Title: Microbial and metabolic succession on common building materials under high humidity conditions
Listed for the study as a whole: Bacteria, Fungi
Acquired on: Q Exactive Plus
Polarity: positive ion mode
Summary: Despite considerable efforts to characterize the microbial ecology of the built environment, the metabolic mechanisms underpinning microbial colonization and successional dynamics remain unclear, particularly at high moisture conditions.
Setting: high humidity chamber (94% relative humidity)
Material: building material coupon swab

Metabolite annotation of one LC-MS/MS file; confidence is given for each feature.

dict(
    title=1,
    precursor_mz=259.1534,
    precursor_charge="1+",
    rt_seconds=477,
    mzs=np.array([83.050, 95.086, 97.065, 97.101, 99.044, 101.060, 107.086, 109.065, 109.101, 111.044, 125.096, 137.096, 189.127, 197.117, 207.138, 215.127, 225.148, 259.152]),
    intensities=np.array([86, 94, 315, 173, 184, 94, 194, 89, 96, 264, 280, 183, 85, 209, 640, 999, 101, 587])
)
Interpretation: The ion is C13H23O5+. Estimated probability 0.92.
Peak assignments: 259.152 precursor; 215.127 C11H19O4+ (C2H4O lost); 197.117 C11H17O3+ (C2H6O2 lost); 137.096 C9H13O+; 125.096 C8H13O+; 111.044 C6H7O2+; 109.101 C8H13+; 109.065 C7H9O+; 107.086 C8H11+; 101.060 C5H9O2+; 99.044 C5H7O2+; 97.101 C7H13+; 97.065 C6H9O+; 95.086 C7H11+; 83.050 C5H7O+
Candidates, with the chance of each: bis(2-hydroxyethyl) nonanedioate, O=C(CCCCCCCC(=O)OCCO)OCCO as [M+H-H2O]+ (24%); 1,4,7-trioxacyclohexadecane-8,16-dione, O=C1CCCCCCCC(=O)OCCOCCO1 as [M+H]+ (16%); 9-[2-(2-hydroxyethoxy)ethoxy]-9-oxononanoic acid, O=C(O)CCCCCCCC(=O)OCCOCCO as [M+H-H2O]+ (7%); not listed (53%)

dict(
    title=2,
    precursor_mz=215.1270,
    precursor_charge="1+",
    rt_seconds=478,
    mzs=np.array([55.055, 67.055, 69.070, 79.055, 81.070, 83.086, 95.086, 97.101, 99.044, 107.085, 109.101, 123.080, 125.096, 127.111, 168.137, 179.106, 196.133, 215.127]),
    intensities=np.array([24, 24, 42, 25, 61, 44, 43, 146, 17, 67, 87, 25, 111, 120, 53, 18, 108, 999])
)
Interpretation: The ion is C11H19O4+. Estimated probability 0.99.
Peak assignments: 215.127 precursor; 179.106 C11H15O2+ (2 H2O lost); 127.111 C8H15O+ (C3H4O3 lost); 125.096 C8H13O+ (C3H6O3 lost); 123.080 C8H11O+ (C3H8O3 lost); 109.101 C8H13+; 107.085 C8H11+; 99.044 C5H7O2+; 97.101 C7H13+; 95.086 C7H11+; 83.086 C6H11+; 81.070 C6H9+; 79.055 C6H7+; 69.070 C5H9+; 67.055 C5H7+; 55.055 C4H7+

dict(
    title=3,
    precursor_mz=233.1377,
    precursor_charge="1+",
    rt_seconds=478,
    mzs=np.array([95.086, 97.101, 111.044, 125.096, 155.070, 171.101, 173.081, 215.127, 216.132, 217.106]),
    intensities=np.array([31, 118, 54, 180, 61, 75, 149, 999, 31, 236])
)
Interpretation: Likely formula C11H20O5 ([M+H]+, ion C11H21O5+). Estimated probability 0.82.
Peak assignments: 217.106 C10H17O5+ (CH4 lost); 215.127 C11H19O4+ (H2O lost); 173.081 C8H13O4+ (C3H8O lost); 171.101 C9H15O3+ (C2H6O2 lost); 155.070 C8H11O3+ (C3H10O2 lost); 125.096 C8H13O+; 111.044 C6H7O2+; 97.101 C7H13+

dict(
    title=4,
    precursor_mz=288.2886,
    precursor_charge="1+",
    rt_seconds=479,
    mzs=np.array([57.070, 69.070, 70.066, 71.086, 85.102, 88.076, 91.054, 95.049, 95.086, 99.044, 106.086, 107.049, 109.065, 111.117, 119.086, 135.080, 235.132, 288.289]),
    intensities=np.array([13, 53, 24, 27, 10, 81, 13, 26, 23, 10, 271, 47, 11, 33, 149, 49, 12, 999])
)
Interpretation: The ion is C17H38NO2+. Estimated probability 0.95.
Peak assignments: 288.289 precursor; 111.117 C8H15+; 106.086 C4H12NO2+; 95.086 C7H11+; 88.076 C4H10NO+; 71.086 C5H11+; 70.066 C4H8N+; 69.070 C5H9+; 57.070 C4H9+

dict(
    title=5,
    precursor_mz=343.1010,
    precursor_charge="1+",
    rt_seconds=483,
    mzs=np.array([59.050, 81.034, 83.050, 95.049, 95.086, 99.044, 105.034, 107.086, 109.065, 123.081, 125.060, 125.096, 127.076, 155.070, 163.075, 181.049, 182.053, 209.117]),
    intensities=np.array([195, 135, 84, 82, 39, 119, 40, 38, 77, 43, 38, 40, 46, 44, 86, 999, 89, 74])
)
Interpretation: The ion is C15H19O9+. Estimated probability 0.98.
Peak assignments: 209.117 C12H17O3+; 181.049 C9H9O4+; 163.075 C10H11O2+; 155.070 C8H11O3+; 127.076 C7H11O2+; 125.096 C8H13O+; 123.081 C8H11O+; 109.065 C7H9O+; 105.034 C7H5O+; 99.044 C5H7O2+; 95.049 C6H7O+; 83.050 C5H7O+; 81.034 C5H5O+; 59.050 C3H7O+
Candidates for C15H20O10 [M+H-H2O]+, with the chance of each: COc1cc(C(=O)OCC2OC(O)C(O)C(O)C2O)cc(OC)c1O (16%); Benzoic acid + 1O, 2MeO, O-Hex, COc1cc(C(=O)OC2OC(CO)C(O)C(O)C2O)cc(OC)c1O (4%); not listed (80%)

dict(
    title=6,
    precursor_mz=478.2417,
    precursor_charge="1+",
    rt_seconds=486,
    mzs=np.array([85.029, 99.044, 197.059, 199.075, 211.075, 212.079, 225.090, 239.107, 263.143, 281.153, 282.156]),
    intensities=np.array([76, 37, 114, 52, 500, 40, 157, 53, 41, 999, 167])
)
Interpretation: Likely formula C25H32O8 ([M+NH4]+, ion C25H36NO8+). Estimated probability 0.99.
Peak assignments: 281.153 C19H21O2+; 239.107 C16H15O2+; 225.090 C15H13O2+; 211.075 C14H11O2+; 199.075 C13H11O2+; 197.059 C13H9O2+; 85.029 C4H5O2+

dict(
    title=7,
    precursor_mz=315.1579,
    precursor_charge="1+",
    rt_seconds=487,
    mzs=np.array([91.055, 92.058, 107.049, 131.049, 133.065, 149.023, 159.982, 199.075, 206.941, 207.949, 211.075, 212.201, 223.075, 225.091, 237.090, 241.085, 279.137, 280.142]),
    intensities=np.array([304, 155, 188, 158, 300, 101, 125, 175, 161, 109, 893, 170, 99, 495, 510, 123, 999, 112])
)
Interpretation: Likely formula C19H22O4 ([M+H]+, ion C19H23O4+). Estimated probability 0.93.
Peak assignments: 279.137 C19H19O2+ (2 H2O lost); 241.085 C15H13O3+ (C4H10O lost); 237.090 C16H13O2+ (C3H10O2 lost); 225.091 C15H13O2+ (C4H10O2 lost); 211.075 C14H11O2+; 199.075 C13H11O2+; 149.023 C8H5O3+; 133.065 C9H9O+; 131.049 C9H7O+; 107.049 C7H7O+; 91.055 C7H7+
Candidates for C19H22O4 [M+H]+, with the chance of each: Oc1ccc2cc1Oc1ccc(cc1)CCC(O)CC(O)CC2 (19%); Oc1ccc2cc1Oc1ccc(cc1)C(O)CC(O)CCCC2 (3%); not listed (78%)

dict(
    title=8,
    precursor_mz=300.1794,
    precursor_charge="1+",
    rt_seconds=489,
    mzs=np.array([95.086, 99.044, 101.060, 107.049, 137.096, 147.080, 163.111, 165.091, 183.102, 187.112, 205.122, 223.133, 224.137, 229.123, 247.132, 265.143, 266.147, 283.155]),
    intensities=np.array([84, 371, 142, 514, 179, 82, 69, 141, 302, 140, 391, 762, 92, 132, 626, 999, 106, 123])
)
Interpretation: The ion is C15H26NO5+. Estimated probability 1.00.
Peak assignments: 283.155 C15H23O5+ (NH3 lost); 265.143 C15H21O4+ (H2O + NH3 lost); 247.132 C15H19O3+ (2 H2O + NH3 lost); 229.123 C15H17O2+ (H9NO3 lost); 223.133 C13H19O3+ (C2H7NO2 lost); 205.122 C13H17O2+ (C2H9NO3 lost); 187.112 C13H15O+; 183.102 C10H15O3+; 165.091 C10H13O2+; 163.111 C11H15O+; 147.080 C10H11O+; 137.096 C9H13O+; 107.049 C7H7O+; 101.060 C5H9O2+; 99.044 C5H7O2+; 95.086 C7H11+

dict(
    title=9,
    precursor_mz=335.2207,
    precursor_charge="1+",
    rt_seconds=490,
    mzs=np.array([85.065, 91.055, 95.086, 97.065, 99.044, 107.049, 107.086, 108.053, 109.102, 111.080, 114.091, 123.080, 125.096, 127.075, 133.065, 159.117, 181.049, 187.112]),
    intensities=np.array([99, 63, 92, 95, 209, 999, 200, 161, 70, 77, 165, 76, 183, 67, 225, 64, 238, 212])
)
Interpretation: Likely formula C20H30O4 ([M+H]+, ion C20H31O4+). Estimated probability 0.93.
Peak assignments: 187.112 C13H15O+; 181.049 C9H9O4+; 159.117 C12H15+; 133.065 C9H9O+; 127.075 C7H11O2+; 125.096 C8H13O+; 123.080 C8H11O+; 111.080 C7H11O+; 109.102 C8H13+; 107.086 C8H11+; 107.049 C7H7O+; 99.044 C5H7O2+; 97.065 C6H9O+; 95.086 C7H11+; 91.055 C7H7+; 85.065 C5H9O+

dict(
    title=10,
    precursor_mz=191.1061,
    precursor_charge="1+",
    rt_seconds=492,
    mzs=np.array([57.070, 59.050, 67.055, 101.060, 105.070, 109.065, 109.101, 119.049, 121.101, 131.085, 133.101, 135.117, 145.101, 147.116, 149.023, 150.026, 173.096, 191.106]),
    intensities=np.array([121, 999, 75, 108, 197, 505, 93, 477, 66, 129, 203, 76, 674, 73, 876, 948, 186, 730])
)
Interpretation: The ion is C12H15O2+. Estimated probability 0.98.
Peak assignments: 191.106 precursor; 173.096 C12H13O+ (H2O lost); 147.116 C11H15+ (CO2 lost); 145.101 C11H13+ (CH2O2 lost); 135.117 C10H15+ (C2O2 lost); 133.101 C10H13+ (C2H2O2 lost); 131.085 C10H11+ (C2H4O2 lost); 121.101 C9H13+ (C3H2O2 lost); 119.049 C8H7O+ (C4H8O lost); 109.101 C8H13+ (C4H2O2 lost); 109.065 C7H9O+ (C5H6O lost); 105.070 C8H9+ (C4H6O2 lost); 101.060 C5H9O2+ (C7H6 lost); 67.055 C5H7+; 59.050 C3H7O+; 57.070 C4H9+

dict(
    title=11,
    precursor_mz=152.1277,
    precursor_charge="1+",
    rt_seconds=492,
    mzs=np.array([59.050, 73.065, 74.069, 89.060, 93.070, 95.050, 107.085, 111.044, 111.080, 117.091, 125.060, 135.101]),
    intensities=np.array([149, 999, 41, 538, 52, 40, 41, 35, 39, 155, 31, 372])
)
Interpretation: Likely formula C6H14O3 ([M+NH4]+, ion C6H18NO3+). Estimated probability 0.99.
Peak assignments: 135.101 C6H15O3+ (NH3 lost); 117.091 C6H13O2+ (H2O + NH3 lost); 89.060 C4H9O2+ (C2H9NO lost); 73.065 C4H9O+ (C2H9NO2 lost); 59.050 C3H7O+ (C3H11NO2 lost)
Candidates for C6H14O3 [M+NH4]+, with the chance of each: 2-(2-Ethoxyethoxy)ethanol, CCOCCOCCO (50%); not listed (50%)

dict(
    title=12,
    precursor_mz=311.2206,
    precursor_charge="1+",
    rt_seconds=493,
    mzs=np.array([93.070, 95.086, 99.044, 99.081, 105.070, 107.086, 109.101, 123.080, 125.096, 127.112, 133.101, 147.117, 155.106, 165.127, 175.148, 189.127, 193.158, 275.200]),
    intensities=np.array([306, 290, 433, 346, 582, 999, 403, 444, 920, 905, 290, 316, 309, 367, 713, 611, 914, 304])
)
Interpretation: The ion is C18H31O4+. Estimated probability 1.00.
Peak assignments: 275.200 C18H27O2+ (2 H2O lost); 193.158 C13H21O+; 175.148 C13H19+; 165.127 C11H17O+; 155.106 C9H15O2+; 147.117 C11H15+; 133.101 C10H13+; 127.112 C8H15O+; 125.096 C8H13O+; 123.080 C8H11O+; 109.101 C8H13+; 107.086 C8H11+; 105.070 C8H9+; 99.081 C6H11O+; 99.044 C5H7O2+; 95.086 C7H11+; 93.070 C7H9+
